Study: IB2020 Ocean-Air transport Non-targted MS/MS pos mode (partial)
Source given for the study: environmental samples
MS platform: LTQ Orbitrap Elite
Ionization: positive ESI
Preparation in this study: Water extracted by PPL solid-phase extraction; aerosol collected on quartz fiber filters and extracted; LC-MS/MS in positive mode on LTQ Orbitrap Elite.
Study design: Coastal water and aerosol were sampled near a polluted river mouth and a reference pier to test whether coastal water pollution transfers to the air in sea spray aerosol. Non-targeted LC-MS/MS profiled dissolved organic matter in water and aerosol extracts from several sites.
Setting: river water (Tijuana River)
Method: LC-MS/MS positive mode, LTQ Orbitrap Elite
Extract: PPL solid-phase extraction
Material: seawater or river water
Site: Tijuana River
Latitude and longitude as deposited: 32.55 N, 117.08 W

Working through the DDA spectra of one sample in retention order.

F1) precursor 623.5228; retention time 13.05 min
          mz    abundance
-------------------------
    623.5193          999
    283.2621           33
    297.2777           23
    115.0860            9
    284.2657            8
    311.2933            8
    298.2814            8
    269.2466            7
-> No confident match or formula.

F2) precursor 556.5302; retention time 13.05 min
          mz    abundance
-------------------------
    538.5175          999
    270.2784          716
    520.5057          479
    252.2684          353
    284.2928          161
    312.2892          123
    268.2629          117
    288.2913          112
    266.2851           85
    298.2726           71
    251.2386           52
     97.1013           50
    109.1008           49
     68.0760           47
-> Likely formula C34H69NO4 ([M+H]+, ion C34H70NO4+). Likely class: Sphingolipids. (p = 0.96).
Peak assignments: 538.5175 C34H68NO3+ (H2O lost); 520.5057 C34H66NO2+ (2 H2O lost); 312.2892 C19H38NO2+; 298.2726 C18H36NO2+; 284.2928 C18H38NO+; 270.2784 C17H36NO+; 268.2629 C17H34NO+; 252.2684 C17H34N+; 109.1008 C8H13+; 97.1013 C7H13+

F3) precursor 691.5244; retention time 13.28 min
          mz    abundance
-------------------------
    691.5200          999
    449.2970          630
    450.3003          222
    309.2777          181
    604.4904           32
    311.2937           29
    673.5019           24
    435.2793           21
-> Likely formula C38H72N2O7 ([M+Na]+, ion C38H72N2NaO7+). (p = 0.90).
Ranked candidates for C38H72N2O7 [M+Na]+: CC(C)CCCCCCCCCCCC(=O)OC(CCCCCCCCCCCC(C)C)CC(=O)NCCC(=O)NC(CO)C(=O)O 0.10; COC(=O)C(CO)NC(=O)CNC(=O)CC(CCCCCCCCCCCC(C)C)OC(=O)CCCCCCCCCCCC(C)C (in silico) 0.10; CC(C)CCCCCCCCCCCC(=O)OC(CCCCCCCCCCCC(C)C)CC(=O)NCC(=O)NC(C(=O)O)C(C)O 0.04; CC(C)CCCCCCCCCCCCC(CC(=O)NCC(=O)NC(CO)C(=O)O)OC(=O)CCCCCCCCCCCC(C)C (in silico) 0.03; not listed 0.73
Peak assignments: 691.5200 precursor; 449.2970 C23H42N2NaO5+; 311.2937 C20H39O2+; 309.2777 C20H37O2+

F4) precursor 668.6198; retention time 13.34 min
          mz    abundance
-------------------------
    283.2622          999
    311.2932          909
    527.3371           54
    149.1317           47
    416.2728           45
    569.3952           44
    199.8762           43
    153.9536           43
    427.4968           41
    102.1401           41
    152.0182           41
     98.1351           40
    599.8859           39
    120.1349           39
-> Tentative composition C41H82NO5+.
Peak assignments: 311.2932 C20H39O2+; 283.2622 C18H35O2+; 149.1317 C11H17+

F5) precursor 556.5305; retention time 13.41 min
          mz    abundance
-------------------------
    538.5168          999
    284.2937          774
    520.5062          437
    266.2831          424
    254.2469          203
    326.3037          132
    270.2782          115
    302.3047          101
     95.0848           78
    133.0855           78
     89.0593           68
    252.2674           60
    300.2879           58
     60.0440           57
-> Lipid Cer 34:0;O3 (C34H69NO4, [M+H]+); chains and positions are not fixed. (p = 0.90).
Peak assignments: 538.5168 C34H68NO3+ (H2O lost); 520.5062 C34H66NO2+ (2 H2O lost); 326.3037 C20H40NO2+; 302.3047 C18H40NO2+; 300.2879 C18H38NO2+; 284.2937 C18H38NO+; 270.2782 C17H36NO+; 266.2831 C18H36N+; 254.2469 C16H32NO+; 252.2674 C17H34N+; 95.0848 C7H11+; 60.0440 C2H6NO+

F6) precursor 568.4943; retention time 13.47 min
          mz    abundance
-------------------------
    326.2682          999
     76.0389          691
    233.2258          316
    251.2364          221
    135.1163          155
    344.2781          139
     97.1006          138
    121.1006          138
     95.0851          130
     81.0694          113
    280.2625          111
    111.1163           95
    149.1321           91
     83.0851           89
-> Composition C34H66NO5+; not identified further. Likely class: Carboxylic acids and derivatives. (p = 1.00).
Peak assignments: 344.2781 C19H38NO4+; 326.2682 C19H36NO3+; 280.2625 C18H34NO+; 251.2364 C17H31O+; 233.2258 C17H29+; 149.1321 C11H17+; 135.1163 C10H15+; 121.1006 C9H13+; 111.1163 C8H15+; 97.1006 C7H13+; 95.0851 C7H11+; 83.0851 C6H11+; 81.0694 C6H9+; 76.0389 C2H6NO2+

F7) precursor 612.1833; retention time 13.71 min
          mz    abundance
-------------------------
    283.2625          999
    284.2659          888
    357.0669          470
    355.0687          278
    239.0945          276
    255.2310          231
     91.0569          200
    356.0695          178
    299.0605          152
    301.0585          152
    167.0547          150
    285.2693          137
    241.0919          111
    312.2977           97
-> Unknown.

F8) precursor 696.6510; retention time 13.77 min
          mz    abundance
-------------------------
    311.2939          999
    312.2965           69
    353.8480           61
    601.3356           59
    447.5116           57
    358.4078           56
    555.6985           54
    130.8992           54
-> Composition C43H86NO5+; not identified further. (p = 0.97).
Ranked candidates for C43H86NO5 [M]+: 2-hydroxyethyl-methyl-bis(2-octadecanoyloxyethyl)azanium, CCCCCCCCCCCCCCCCCC(=O)OCC[N+](C)(CCO)CCOC(=O)CCCCCCCCCCCCCCCCC 0.30; not listed 0.70
Peak assignments: 311.2939 C20H39O2+

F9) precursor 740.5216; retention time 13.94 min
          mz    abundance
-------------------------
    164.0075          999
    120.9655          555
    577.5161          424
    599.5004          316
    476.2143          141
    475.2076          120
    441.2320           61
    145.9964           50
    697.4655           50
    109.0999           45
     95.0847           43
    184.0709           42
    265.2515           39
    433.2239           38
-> Likely formula C39H76NO8P ([M+Na]+, ion C39H76NNaO8P+). Likely class: Glycerophospholipids. (p = 0.90).
Peak assignments: 599.5004 C37H68NaO4+; 164.0075 C2H8NNaO4P+; 145.9964 C2H6NNaO3P+; 109.0999 C8H13+; 95.0847 C7H11+

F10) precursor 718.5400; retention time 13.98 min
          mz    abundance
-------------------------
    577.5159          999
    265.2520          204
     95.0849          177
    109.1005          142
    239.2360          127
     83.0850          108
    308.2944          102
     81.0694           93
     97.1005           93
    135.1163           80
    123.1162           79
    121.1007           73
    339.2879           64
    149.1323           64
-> [M+H]+ of PE 34:1, C39H76NO8P (rule-based lipid annotation). Sum composition; the individual chains are not resolved.
Peak assignments: 577.5159 C37H69O4+; 339.2879 C21H39O3+; 308.2944 C20H38NO+; 265.2520 C18H33O+; 239.2360 C16H31O+; 149.1323 C11H17+; 135.1163 C10H15+; 123.1162 C9H15+; 121.1007 C9H13+; 109.1005 C8H13+; 97.1005 C7H13+; 95.0849 C7H11+; 83.0850 C6H11+; 81.0694 C6H9+

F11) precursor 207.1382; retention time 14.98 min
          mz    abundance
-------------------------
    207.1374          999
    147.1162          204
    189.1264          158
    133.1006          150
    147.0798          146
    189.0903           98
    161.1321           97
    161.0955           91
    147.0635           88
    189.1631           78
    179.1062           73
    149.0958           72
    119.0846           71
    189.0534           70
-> Composition C13H19O2+; not identified further. (p = 1.00).
Peak assignments: 207.1374 precursor; 189.1264 C13H17O+ (H2O lost); 179.1062 C11H15O2+ (C2H4 lost); 161.1321 C12H17+ (CH2O2 lost); 161.0955 C11H13O+ (C2H6O lost); 149.0958 C10H13O+ (C3H6O lost); 147.1162 C11H15+ (C2H4O2 lost); 147.0798 C10H11O+ (C3H8O lost); 133.1006 C10H13+ (C3H6O2 lost); 119.0846 C9H11+ (C4H8O2 lost)

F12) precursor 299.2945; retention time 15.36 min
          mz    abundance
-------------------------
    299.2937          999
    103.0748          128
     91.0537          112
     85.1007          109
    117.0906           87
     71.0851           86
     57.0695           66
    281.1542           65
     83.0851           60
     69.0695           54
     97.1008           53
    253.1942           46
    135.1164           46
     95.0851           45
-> Likely formula C19H38O2 ([M+H]+, ion C19H39O2+). (p = 0.99).
Ranked candidates for C19H38O2 [M+H]+: Methyl stearate, CCCCCCCCCCCCCCCCCC(=O)OC 0.27; not listed 0.73
Peak assignments: 299.2937 precursor; 135.1164 C10H15+; 117.0906 C6H13O2+; 103.0748 C5H11O2+; 97.1008 C7H13+; 95.0851 C7H11+; 85.1007 C6H13+; 83.0851 C6H11+; 71.0851 C5H11+; 69.0695 C5H9+; 57.0695 C4H9+

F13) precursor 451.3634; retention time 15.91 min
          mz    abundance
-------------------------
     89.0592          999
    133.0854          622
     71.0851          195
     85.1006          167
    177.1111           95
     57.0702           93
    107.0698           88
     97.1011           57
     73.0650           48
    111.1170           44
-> Composition C24H51O7+; not identified further. Likely class: Organooxygen compounds. (p = 1.00).
Peak assignments: 111.1170 C8H15+; 107.0698 C4H11O3+; 97.1011 C7H13+; 85.1006 C6H13+; 73.0650 C4H9O+; 71.0851 C5H11+; 57.0702 C4H9+
